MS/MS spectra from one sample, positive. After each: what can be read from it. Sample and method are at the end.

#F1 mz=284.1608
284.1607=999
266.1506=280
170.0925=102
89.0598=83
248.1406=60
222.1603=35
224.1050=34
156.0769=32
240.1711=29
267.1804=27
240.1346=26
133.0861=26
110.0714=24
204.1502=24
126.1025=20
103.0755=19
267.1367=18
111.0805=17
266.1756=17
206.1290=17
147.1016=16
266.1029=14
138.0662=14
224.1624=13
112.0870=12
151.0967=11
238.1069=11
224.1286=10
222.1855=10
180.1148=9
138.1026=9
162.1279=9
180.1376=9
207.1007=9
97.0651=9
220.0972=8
Ion formula probably C13H22N3O4+. Estimated probability 0.85. RT 3.6 min.
Fragment ions: 284.1607 = C13H22N3O4+ (precursor); 266.1506 = C13H20N3O3+ (loss of H2O); 240.1711 = C12H22N3O2+ (loss of CO2); 240.1346 = C11H18N3O3+ (loss of C2H4O); 238.1069 = C12H16NO4+ (loss of CH6N2); 224.1050 = C12H16O4+•; 222.1603 = C12H20N3O+ (loss of CH2O3); 206.1290 = C11H16N3O+ (loss of C2H6O3); 204.1502 = C12H18N3+ (loss of CH4O4); 170.0925 = C7H12N3O2+ (loss of C6H10O2); 156.0769 = C6H10N3O2+ (loss of C7H12O2); 151.0967 = C6H15O4+ (loss of C7H7N3); 147.1016 = C7H15O3+ (loss of C6H7N3O); 138.0662 = C6H8N3O+ (loss of C7H14O3); 133.0861 = C6H13O3+ (loss of C7H9N3O); 126.1025 = C6H12N3+ (loss of C7H10O4); 112.0870 = C5H10N3+ (loss of C8H12O4); 111.0805 = C7H11O+ (loss of C6H11N3O3); 110.0714 = C5H8N3+ (loss of C8H14O4); 103.0755 = C5H11O2+ (loss of C8H11N3O2); 89.0598 = C4H9O2+ (loss of C9H13N3O2)

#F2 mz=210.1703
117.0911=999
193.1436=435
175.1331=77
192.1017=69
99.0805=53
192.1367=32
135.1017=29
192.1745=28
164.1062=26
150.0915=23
Ion C9H24NO4+, likely [M+NH4]+ of C9H20O4; structure open. Likely class: Organooxygen compounds. Estimated probability 0.98. RT 3.5 min.
Possible structures for C9H20O4 [M+NH4]+ (probability): 1-[2-(2-hydroxypropoxy)propoxy]propan-2-ol, CC(O)COCC(C)OCC(C)O, p=0.12; 3-[3-(3-hydroxypropoxy)propoxy]propan-1-ol, OCCCOCCCOCCCO, p=0.08; something else, p=0.80
Fragment ions: 193.1436 = C9H21O4+ (loss of NH3); 175.1331 = C9H19O3+ (loss of H2O + NH3); 117.0911 = C6H13O2+ (loss of C3H11NO2); 99.0805 = C6H11O+ (loss of C3H13NO3)

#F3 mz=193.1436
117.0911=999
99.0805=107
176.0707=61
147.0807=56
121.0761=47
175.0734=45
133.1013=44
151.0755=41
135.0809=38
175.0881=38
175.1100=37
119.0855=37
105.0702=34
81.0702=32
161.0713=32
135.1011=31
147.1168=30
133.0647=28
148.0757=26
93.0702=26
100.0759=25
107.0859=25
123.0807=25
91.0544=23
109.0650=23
Ion C9H21O4+, likely [M+H]+ of C9H20O4; structure open. Likely class: Organooxygen compounds. Estimated probability 0.98. RT 3.4 min.
Fragment ions: 117.0911 = C6H13O2+ (loss of C3H8O2); 99.0805 = C6H11O+ (loss of C3H10O3)

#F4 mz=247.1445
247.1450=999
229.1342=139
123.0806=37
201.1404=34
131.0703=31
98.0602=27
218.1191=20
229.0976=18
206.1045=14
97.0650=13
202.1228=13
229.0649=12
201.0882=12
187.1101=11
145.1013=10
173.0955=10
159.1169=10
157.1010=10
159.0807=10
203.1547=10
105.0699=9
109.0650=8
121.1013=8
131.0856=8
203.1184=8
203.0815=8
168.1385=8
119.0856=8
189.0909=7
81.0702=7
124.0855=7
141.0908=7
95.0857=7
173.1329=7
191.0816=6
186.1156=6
The ion is C14H19N2O2+. Estimated probability 0.99. RT 3.7 min.
Fragment ions: 247.1450 = C14H19N2O2+ (precursor); 229.1342 = C14H17N2O+ (loss of H2O); 206.1045 = C11H14N2O2+•; 203.1547 = C13H19N2+ (loss of CO2); 203.1184 = C12H15N2O+ (loss of C2H4O); 203.0815 = C11H11N2O2+ (loss of C3H8); 202.1228 = C13H16NO+ (loss of CH3NO); 191.0816 = C10H11N2O2+ (loss of C4H8); 189.0909 = C12H13O2+ (loss of C2H6N2); 173.1329 = C13H17+ (loss of CH2N2O2); 173.0955 = C12H13O+ (loss of C2H6N2O); 159.1169 = C12H15+ (loss of C2H4N2O2); 159.0807 = C11H11O+ (loss of C3H8N2O); 157.1010 = C12H13+ (loss of C2H6N2O2); 145.1013 = C11H13+ (loss of C3H6N2O2); 141.0908 = C8H13O2+ (loss of C6H6N2); 131.0856 = C10H11+ (loss of C4H8N2O2); 119.0856 = C9H11+ (loss of C5H8N2O2); 109.0650 = C7H9O+ (loss of C7H10N2O); 105.0699 = C8H9+ (loss of C6H10N2O2); 98.0602 = C5H8NO+ (loss of C9H11NO); 97.0650 = C6H9O+ (loss of C8H10N2O); 95.0857 = C7H11+ (loss of C7H8N2O2); 81.0702 = C6H9+ (loss of C8H10N2O2)

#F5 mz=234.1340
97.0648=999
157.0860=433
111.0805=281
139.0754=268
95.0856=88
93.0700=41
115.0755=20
Ion C10H20NO5+, likely [M+NH4]+ of C10H16O5; structure open. Likely class: Lactones. Estimated probability 0.97. RT 3.5 min.
Fragment ions: 157.0860 = C8H13O3+ (loss of C2H7NO2); 139.0754 = C8H11O2+ (loss of C2H9NO3); 111.0805 = C7H11O+ (loss of C3H9NO4); 97.0648 = C6H9O+ (loss of C4H11NO4); 95.0856 = C7H11+ (loss of C3H9NO5); 93.0700 = C7H9+ (loss of C3H11NO5)

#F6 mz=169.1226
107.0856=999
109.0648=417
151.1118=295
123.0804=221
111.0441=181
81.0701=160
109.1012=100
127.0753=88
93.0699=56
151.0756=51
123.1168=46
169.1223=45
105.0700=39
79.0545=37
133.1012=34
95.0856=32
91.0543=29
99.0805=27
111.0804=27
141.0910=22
The ion is C10H17O2+. Estimated probability 1.00. RT 3.6 min.
Fragment ions: 169.1223 = C10H17O2+ (precursor); 151.1118 = C10H15O+ (loss of H2O); 127.0753 = C7H11O2+ (loss of C3H6); 123.1168 = C9H15+ (loss of CH2O2); 111.0441 = C6H7O2+ (loss of C4H10); 109.1012 = C8H13+ (loss of C2H4O2); 109.0648 = C7H9O+ (loss of C3H8O); 107.0856 = C8H11+ (loss of C2H6O2); 93.0699 = C7H9+ (loss of C3H8O2); 81.0701 = C6H9+ (loss of C4H8O2)

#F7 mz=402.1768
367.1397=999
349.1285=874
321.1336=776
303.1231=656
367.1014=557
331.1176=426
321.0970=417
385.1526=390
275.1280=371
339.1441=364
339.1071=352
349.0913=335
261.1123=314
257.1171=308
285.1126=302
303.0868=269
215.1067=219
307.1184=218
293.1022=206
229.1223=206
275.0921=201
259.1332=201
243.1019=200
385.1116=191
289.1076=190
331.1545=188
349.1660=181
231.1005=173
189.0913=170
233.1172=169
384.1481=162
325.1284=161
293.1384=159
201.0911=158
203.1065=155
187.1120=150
Ion C18H28NO9+, likely [M+NH4]+ of C18H24O9; structure open. Estimated probability 0.99. RT 3.8 min.
Fragment ions: 367.1397 = C18H23O8+ (loss of H2O + NH3); 349.1285 = C18H21O7+ (loss of 2 H2O + NH3); 339.1441 = C17H23O7+ (loss of CH5NO2); 339.1071 = C16H19O8+ (loss of C2H9NO); 331.1176 = C18H19O6+ (loss of H9NO3); 325.1284 = C16H21O7+ (loss of C2H7NO2); 321.1336 = C17H21O6+ (loss of CH7NO3); 321.0970 = C16H17O7+ (loss of C2H11NO2); 307.1184 = C16H19O6+ (loss of C2H9NO3); 303.1231 = C17H19O5+ (loss of CH9NO4); 303.0868 = C16H15O6+ (loss of C2H13NO3); 293.1384 = C16H21O5+ (loss of C2H7NO4); 293.1022 = C15H17O6+ (loss of C3H11NO3); 289.1076 = C16H17O5+ (loss of C2H11NO4); 285.1126 = C17H17O4+ (loss of CH11NO5); 275.1280 = C16H19O4+ (loss of C2H9NO5); 275.0921 = C15H15O5+ (loss of C3H13NO4); 261.1123 = C15H17O4+ (loss of C3H11NO5); 259.1332 = C16H19O3+ (loss of C2H9NO6); 257.1171 = C16H17O3+ (loss of C2H11NO6); 243.1019 = C15H15O3+ (loss of C3H13NO6); 233.1172 = C14H17O3+ (loss of C4H11NO6); 229.1223 = C15H17O2+ (loss of C3H11NO7); 215.1067 = C14H15O2+ (loss of C4H13NO7); 203.1065 = C13H15O2+ (loss of C5H13NO7); 201.0911 = C13H13O2+; 189.0913 = C12H13O2+; 187.1120 = C13H15O+

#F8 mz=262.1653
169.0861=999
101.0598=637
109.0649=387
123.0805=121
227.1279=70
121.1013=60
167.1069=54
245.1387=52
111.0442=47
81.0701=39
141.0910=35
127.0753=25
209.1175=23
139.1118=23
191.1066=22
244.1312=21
Ion C12H24NO5+, likely [M+NH4]+ of C12H20O5; structure open. Estimated probability 0.97. RT 3.4 min.
Fragment ions: 245.1387 = C12H21O5+ (loss of NH3); 227.1279 = C12H19O4+ (loss of H2O + NH3); 169.0861 = C9H13O3+ (loss of C3H11NO2); 167.1069 = C10H15O2+ (loss of C2H9NO3); 111.0442 = C6H7O2+ (loss of C6H17NO3); 109.0649 = C7H9O+ (loss of C5H15NO4); 101.0598 = C5H9O2+ (loss of C7H15NO3)

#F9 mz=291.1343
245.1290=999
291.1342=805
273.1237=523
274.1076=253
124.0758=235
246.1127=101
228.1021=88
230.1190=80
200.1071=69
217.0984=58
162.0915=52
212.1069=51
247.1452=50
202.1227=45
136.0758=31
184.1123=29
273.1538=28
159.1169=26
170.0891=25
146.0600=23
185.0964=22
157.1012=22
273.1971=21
The ion is C15H19N2O4+. Estimated probability 1.00. RT 4.0 min.
Fragment ions: 291.1342 = C15H19N2O4+ (precursor); 274.1076 = C15H16NO4+ (loss of NH3); 273.1237 = C15H17N2O3+ (loss of H2O); 246.1127 = C14H16NO3+ (loss of CH3NO); 245.1290 = C14H17N2O2+ (loss of CH2O2); 228.1021 = C14H14NO2+ (loss of CH5NO2); 212.1069 = C14H14NO+ (loss of CH5NO3); 202.1227 = C13H16NO+ (loss of C2H3NO3); 200.1071 = C13H14NO+ (loss of C2H5NO3); 162.0915 = C10H12NO+ (loss of C5H7NO3); 124.0758 = C7H10NO+ (loss of C8H9NO3)

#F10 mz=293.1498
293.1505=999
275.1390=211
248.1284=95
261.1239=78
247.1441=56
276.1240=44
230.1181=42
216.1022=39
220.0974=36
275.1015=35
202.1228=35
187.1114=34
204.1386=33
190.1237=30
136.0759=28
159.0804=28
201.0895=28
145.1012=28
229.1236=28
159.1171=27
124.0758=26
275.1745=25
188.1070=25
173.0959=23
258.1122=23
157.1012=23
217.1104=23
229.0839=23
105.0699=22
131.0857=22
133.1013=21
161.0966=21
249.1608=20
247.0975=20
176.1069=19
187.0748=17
Ion C15H21N2O4+, likely [M+H]+ of C15H20N2O4; structure open. Estimated probability 0.74. RT 3.7 min.
Possible structures for C15H20N2O4 [M+H]+ (probability): Bripiodionen, CC(C)C1OC(=C2C(=O)C(CC(N)=O)N=C2O)C=CC1C, p=0.06; Epiderstatin, CC1CC(C)C(O)=NC1=CC(=O)CC1CC(=O)N=C(O)C1, p=0.05; something else, p=0.89
Fragment ions: 293.1505 = C15H21N2O4+ (precursor); 276.1240 = C15H18NO4+ (loss of NH3); 275.1390 = C15H19N2O3+ (loss of H2O); 261.1239 = C14H17N2O3+ (loss of CH4O); 258.1122 = C15H16NO3+ (loss of H2O + NH3); 249.1608 = C14H21N2O2+ (loss of CO2); 248.1284 = C14H18NO3+ (loss of CH3NO); 247.1441 = C14H19N2O2+ (loss of CH2O2); 247.0975 = C14H15O4+ (loss of CH6N2); 230.1181 = C14H16NO2+ (loss of CH5NO2); 220.0974 = C12H14NO3+ (loss of C3H7NO); 217.1104 = C13H15NO2+•; 216.1022 = C13H14NO2+ (loss of C2H7NO2); 204.1386 = C13H18NO+ (loss of C2H3NO3); 202.1228 = C13H16NO+ (loss of C2H5NO3); 188.1070 = C12H14NO+ (loss of C3H7NO3); 187.1114 = C13H15O+ (loss of C2H6N2O3); 187.0748 = C12H11O2+ (loss of C3H10N2O2); 176.1069 = C11H14NO+ (loss of C4H7NO3); 173.0959 = C12H13O+ (loss of C3H8N2O3); 161.0966 = C11H13O+ (loss of C4H8N2O3); 159.1171 = C12H15+ (loss of C3H6N2O4); 159.0804 = C11H11O+ (loss of C4H10N2O3); 157.1012 = C12H13+ (loss of C3H8N2O4); 145.1012 = C11H13+ (loss of C4H8N2O4); 136.0759 = C8H10NO+ (loss of C7H11NO3); 133.1013 = C10H13+ (loss of C5H8N2O4); 131.0857 = C10H11+ (loss of C5H10N2O4); 124.0758 = C7H10NO+ (loss of C8H11NO3); 105.0699 = C8H9+ (loss of C7H12N2O4)

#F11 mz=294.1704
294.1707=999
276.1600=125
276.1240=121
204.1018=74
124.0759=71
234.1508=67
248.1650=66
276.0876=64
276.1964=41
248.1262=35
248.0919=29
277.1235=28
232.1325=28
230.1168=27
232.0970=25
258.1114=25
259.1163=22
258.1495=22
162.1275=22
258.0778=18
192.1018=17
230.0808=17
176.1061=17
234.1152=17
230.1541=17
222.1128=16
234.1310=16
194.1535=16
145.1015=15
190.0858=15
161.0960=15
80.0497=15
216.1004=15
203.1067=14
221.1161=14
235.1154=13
The ion is C16H24NO4+. Estimated probability 0.97. RT 3.5 min.
Fragment ions: 294.1707 = C16H24NO4+ (precursor); 276.1600 = C16H22NO3+ (loss of H2O); 258.1495 = C16H20NO2+ (loss of 2 H2O); 248.1650 = C15H22NO2+ (loss of CH2O2); 232.1325 = C14H18NO2+ (loss of C2H6O2); 232.0970 = C13H14NO3+ (loss of C3H10O); 230.1541 = C15H20NO+ (loss of CH2O2 + H2O); 230.1168 = C14H16NO2+ (loss of C2H8O2); 222.1128 = C12H16NO3+ (loss of C4H8O); 204.1018 = C12H14NO2+ (loss of C4H10O2); 203.1067 = C13H15O2+ (loss of C3H9NO2); 194.1535 = C12H20NO+ (loss of C4H4O3); 192.1018 = C11H14NO2+ (loss of C5H10O2); 190.0858 = C11H12NO2+ (loss of C5H12O2); 176.1061 = C11H14NO+ (loss of C5H10O3); 162.1275 = C11H16N+ (loss of C5H8O4); 161.0960 = C11H13O+ (loss of C5H11NO3); 145.1015 = C11H13+ (loss of C5H11NO4); 124.0759 = C7H10NO+ (loss of C9H14O3); 80.0497 = C5H6N+

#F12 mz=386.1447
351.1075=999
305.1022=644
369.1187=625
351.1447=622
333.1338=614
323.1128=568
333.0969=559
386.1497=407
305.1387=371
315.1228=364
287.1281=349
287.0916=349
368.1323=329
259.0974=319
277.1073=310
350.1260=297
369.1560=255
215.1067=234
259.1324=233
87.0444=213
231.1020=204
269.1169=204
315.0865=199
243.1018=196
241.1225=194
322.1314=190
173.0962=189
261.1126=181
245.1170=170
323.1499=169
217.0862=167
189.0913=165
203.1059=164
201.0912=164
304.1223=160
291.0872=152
Ion C17H24NO9+, likely [M+NH4]+ of C17H20O9; structure open. Estimated probability 0.95. RT 3.4 min.
Fragment ions: 369.1187 = C17H21O9+ (loss of NH3); 351.1075 = C17H19O8+ (loss of H2O + NH3); 333.0969 = C17H17O7+ (loss of 2 H2O + NH3); 323.1128 = C16H19O7+ (loss of CH5NO2); 315.0865 = C17H15O6+ (loss of H9NO3); 305.1022 = C16H17O6+ (loss of CH7NO3); 291.0872 = C15H15O6+ (loss of C2H9NO3); 287.0916 = C16H15O5+ (loss of CH9NO4); 277.1073 = C15H17O5+ (loss of C2H7NO4); 261.1126 = C15H17O4+ (loss of C2H7NO5); 259.1324 = C16H19O3+ (loss of CH5NO6); 259.0974 = C15H15O4+ (loss of C2H9NO5); 245.1170 = C15H17O3+ (loss of C2H7NO6); 243.1018 = C15H15O3+ (loss of C2H9NO6); 241.1225 = C16H17O2+ (loss of CH7NO7); 231.1020 = C14H15O3+ (loss of C3H9NO6); 217.0862 = C13H13O3+ (loss of C4H11NO6); 215.1067 = C14H15O2+ (loss of C3H9NO7); 203.1059 = C13H15O2+ (loss of C4H9NO7); 201.0912 = C13H13O2+ (loss of C4H11NO7); 189.0913 = C12H13O2+ (loss of C5H11NO7); 173.0962 = C12H13O+; 87.0444 = C4H7O2+

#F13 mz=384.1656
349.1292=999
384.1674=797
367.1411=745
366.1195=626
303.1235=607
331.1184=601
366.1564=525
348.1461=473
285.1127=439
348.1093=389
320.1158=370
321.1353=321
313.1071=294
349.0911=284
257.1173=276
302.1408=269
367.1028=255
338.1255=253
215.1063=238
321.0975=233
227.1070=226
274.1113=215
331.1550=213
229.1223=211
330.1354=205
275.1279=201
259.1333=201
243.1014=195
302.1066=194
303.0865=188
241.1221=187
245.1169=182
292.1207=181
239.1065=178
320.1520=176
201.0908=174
Ion C18H26NO8+, likely [M+NH4]+ of C18H22O8; structure open. Estimated probability 0.96. RT 3.4 min.
Fragment ions: 384.1674 = C18H26NO8+ (precursor); 349.1292 = C18H21O7+ (loss of H2O + NH3); 331.1184 = C18H19O6+ (loss of 2 H2O + NH3); 321.0975 = C16H17O7+ (loss of C2H9NO); 313.1071 = C18H17O5+ (loss of H9NO3); 303.1235 = C17H19O5+ (loss of CH7NO3); 303.0865 = C16H15O6+ (loss of C2H11NO2); 285.1127 = C17H17O4+ (loss of CH9NO4); 275.1279 = C16H19O4+ (loss of C2H7NO4); 259.1333 = C16H19O3+ (loss of C2H7NO5); 257.1173 = C16H17O3+ (loss of C2H9NO5); 245.1169 = C15H17O3+ (loss of C3H9NO5); 243.1014 = C15H15O3+ (loss of C3H11NO5); 241.1221 = C16H17O2+ (loss of C2H9NO6); 239.1065 = C16H15O2+ (loss of C2H11NO6); 229.1223 = C15H17O2+ (loss of C3H9NO6); 227.1070 = C15H15O2+ (loss of C3H11NO6); 215.1063 = C14H15O2+ (loss of C4H11NO6); 201.0908 = C13H13O2+ (loss of C5H13NO6)

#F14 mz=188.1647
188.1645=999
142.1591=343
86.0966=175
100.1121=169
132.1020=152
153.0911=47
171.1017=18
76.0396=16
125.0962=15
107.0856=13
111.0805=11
Ion C10H22NO2+, likely [M+H]+ of C10H21NO2; structure open. Likely class: Carboxylic acids and derivatives. Estimated probability 0.99. RT 3.5 min.
Possible structures for C10H21NO2 [M+H]+ (probability): 2-(dibutylamino)acetic acid, CCCCN(CCCC)CC(=O)O, p=0.36; something else, p=0.64
Fragment ions: 188.1645 = C10H22NO2+ (precursor); 142.1591 = C9H20N+ (loss of CH2O2); 132.1020 = C6H14NO2+ (loss of C4H8); 125.0962 = C8H13O+ (loss of C2H9NO); 100.1121 = C6H14N+ (loss of C4H8O2); 86.0966 = C5H12N+ (loss of C5H10O2); 76.0396 = C2H6NO2+ (loss of C8H16)

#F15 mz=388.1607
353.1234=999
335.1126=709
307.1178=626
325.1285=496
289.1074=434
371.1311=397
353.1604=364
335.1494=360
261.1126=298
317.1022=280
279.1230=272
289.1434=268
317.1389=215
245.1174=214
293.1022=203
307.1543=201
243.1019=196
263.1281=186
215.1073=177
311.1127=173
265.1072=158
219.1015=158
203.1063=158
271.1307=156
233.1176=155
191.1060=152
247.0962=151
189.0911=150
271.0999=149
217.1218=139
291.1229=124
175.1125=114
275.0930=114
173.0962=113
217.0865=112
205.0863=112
Ion C17H26NO9+, likely [M+NH4]+ of C17H22O9; structure open. Likely class: Prenol lipids. Estimated probability 0.98. RT 4.0 min.
Fragment ions: 353.1234 = C17H21O8+ (loss of H2O + NH3); 335.1126 = C17H19O7+ (loss of 2 H2O + NH3); 325.1285 = C16H21O7+ (loss of CH5NO2); 317.1022 = C17H17O6+ (loss of H9NO3); 311.1127 = C15H19O7+ (loss of C2H7NO2); 307.1178 = C16H19O6+ (loss of CH7NO3); 293.1022 = C15H17O6+ (loss of C2H9NO3); 291.1229 = C16H19O5+ (loss of CH7NO4); 289.1074 = C16H17O5+ (loss of CH9NO4); 279.1230 = C15H19O5+ (loss of C2H7NO4); 265.1072 = C14H17O5+ (loss of C3H9NO4); 263.1281 = C15H19O4+ (loss of C2H7NO5); 261.1126 = C15H17O4+ (loss of C2H9NO5); 247.0962 = C14H15O4+ (loss of C3H11NO5); 245.1174 = C15H17O3+ (loss of C2H9NO6); 243.1019 = C15H15O3+ (loss of C2H11NO6); 233.1176 = C14H17O3+ (loss of C3H9NO6); 219.1015 = C13H15O3+ (loss of C4H11NO6); 217.1218 = C14H17O2+ (loss of C3H9NO7); 215.1073 = C14H15O2+ (loss of C3H11NO7); 205.0863 = C12H13O3+ (loss of C5H13NO6); 203.1063 = C13H15O2+ (loss of C4H11NO7); 191.1060 = C12H15O2+ (loss of C5H11NO7); 189.0911 = C12H13O2+ (loss of C5H13NO7); 175.1125 = C12H15O+; 173.0962 = C12H13O+

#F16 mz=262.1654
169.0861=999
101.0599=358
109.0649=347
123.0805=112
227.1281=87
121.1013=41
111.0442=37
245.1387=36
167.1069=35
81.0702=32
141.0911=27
The ion is C12H24NO5+. Estimated probability 1.00. RT 3.8 min.
Fragment ions: 227.1281 = C12H19O4+ (loss of H2O + NH3); 169.0861 = C9H13O3+ (loss of C3H11NO2); 109.0649 = C7H9O+ (loss of C5H15NO4); 101.0599 = C5H9O2+ (loss of C7H15NO3)

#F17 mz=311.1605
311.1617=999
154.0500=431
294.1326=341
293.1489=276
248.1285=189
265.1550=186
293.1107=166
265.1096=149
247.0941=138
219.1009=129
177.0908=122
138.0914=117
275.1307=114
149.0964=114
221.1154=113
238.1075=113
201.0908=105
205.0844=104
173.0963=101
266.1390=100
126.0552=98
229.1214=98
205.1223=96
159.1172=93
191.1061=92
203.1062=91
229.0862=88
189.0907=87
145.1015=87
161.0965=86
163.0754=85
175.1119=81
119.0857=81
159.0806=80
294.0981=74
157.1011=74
The ion is C15H23N2O5+. Estimated probability 0.97. RT 3.5 min.
Fragment ions: 311.1617 = C15H23N2O5+ (precursor); 293.1489 = C15H21N2O4+ (loss of H2O); 266.1390 = C14H20NO4+ (loss of CH3NO); 265.1550 = C14H21N2O3+ (loss of CH2O2); 248.1285 = C14H18NO3+ (loss of CH5NO2); 238.1075 = C12H16NO4+ (loss of C3H7NO); 229.0862 = C14H13O3+ (loss of CH10N2O2); 219.1009 = C13H15O3+ (loss of C2H8N2O2); 205.1223 = C13H17O2+ (loss of C2H6N2O3); 203.1062 = C13H15O2+ (loss of C2H8N2O3); 201.0908 = C13H13O2+ (loss of C2H10N2O3); 191.1061 = C12H15O2+ (loss of C3H8N2O3); 189.0907 = C12H13O2+ (loss of C3H10N2O3); 177.0908 = C11H13O2+ (loss of C4H10N2O3); 175.1119 = C12H15O+ (loss of C3H8N2O4); 173.0963 = C12H13O+ (loss of C3H10N2O4); 163.0754 = C10H11O2+ (loss of C5H12N2O3); 161.0965 = C11H13O+ (loss of C4H10N2O4); 159.1172 = C12H15+ (loss of C3H8N2O5); 159.0806 = C11H11O+ (loss of C4H12N2O4); 157.1011 = C12H13+ (loss of C3H10N2O5); 154.0500 = C7H8NO3+ (loss of C8H15NO2); 149.0964 = C10H13O+ (loss of C5H10N2O4); 145.1015 = C11H13+ (loss of C4H10N2O5); 138.0914 = C8H12NO+ (loss of C7H11NO4); 126.0552 = C6H8NO2+ (loss of C9H15NO3); 119.0857 = C9H11+ (loss of C6H12N2O5)

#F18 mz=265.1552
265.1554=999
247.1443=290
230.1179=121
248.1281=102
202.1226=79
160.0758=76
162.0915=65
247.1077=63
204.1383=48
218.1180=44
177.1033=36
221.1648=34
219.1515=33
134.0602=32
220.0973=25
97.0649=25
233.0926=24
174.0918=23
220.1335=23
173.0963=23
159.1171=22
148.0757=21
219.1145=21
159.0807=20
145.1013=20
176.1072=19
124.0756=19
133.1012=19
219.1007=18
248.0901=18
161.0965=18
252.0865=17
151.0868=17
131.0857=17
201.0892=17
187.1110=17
The ion is C14H21N2O3+. Estimated probability 1.00. Co-elutes with F17, which gives this ion as a fragment: possibly formed in the source. RT 3.5 min.
Fragment ions: 265.1554 = C14H21N2O3+ (precursor); 248.1281 = C14H18NO3+ (loss of NH3); 247.1443 = C14H19N2O2+ (loss of H2O); 230.1179 = C14H16NO2+ (loss of H2O + NH3); 221.1648 = C13H21N2O+ (loss of CO2); 220.1335 = C13H18NO2+ (loss of CH3NO); 220.0973 = C12H14NO3+ (loss of C2H7N); 219.1007 = C13H15O3+ (loss of CH6N2); 218.1180 = C13H16NO2+ (loss of CH5NO); 204.1383 = C13H18NO+ (loss of CH3NO2); 202.1226 = C13H16NO+ (loss of CH5NO2); 187.1110 = C13H15O+ (loss of CH6N2O2); 177.1033 = C10H13N2O+ (loss of C4H8O2); 176.1072 = C11H14NO+ (loss of C3H7NO2); 174.0918 = C11H12NO+ (loss of C3H9NO2); 173.0963 = C12H13O+ (loss of C2H8N2O2); 162.0915 = C10H12NO+ (loss of C4H9NO2); 161.0965 = C11H13O+ (loss of C3H8N2O2); 160.0758 = C10H10NO+ (loss of C4H11NO2); 159.1171 = C12H15+ (loss of C2H6N2O3); 159.0807 = C11H11O+ (loss of C3H10N2O2); 151.0868 = C8H11N2O+ (loss of C6H10O2); 148.0757 = C9H10NO+ (loss of C5H11NO2); 145.1013 = C11H13+ (loss of C3H8N2O3); 134.0602 = C8H8NO+ (loss of C6H13NO2); 133.1012 = C10H13+ (loss of C4H8N2O3); 131.0857 = C10H11+ (loss of C4H10N2O3); 124.0756 = C7H10NO+ (loss of C7H11NO2); 97.0649 = C6H9O+ (loss of C8H12N2O2)

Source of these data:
Source given for the study: environmental samples
Acquired on: Q Exactive
Preparation in this study: DOM solid-phase extracted on PPL cartridges, eluted with methanol; LC-MS on Q Exactive.
Extract: PPL solid-phase extraction, methanol
Material: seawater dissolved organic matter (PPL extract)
Setting: water depth 900 m
Dataset: DOM - Patagonia Fjord
Tags: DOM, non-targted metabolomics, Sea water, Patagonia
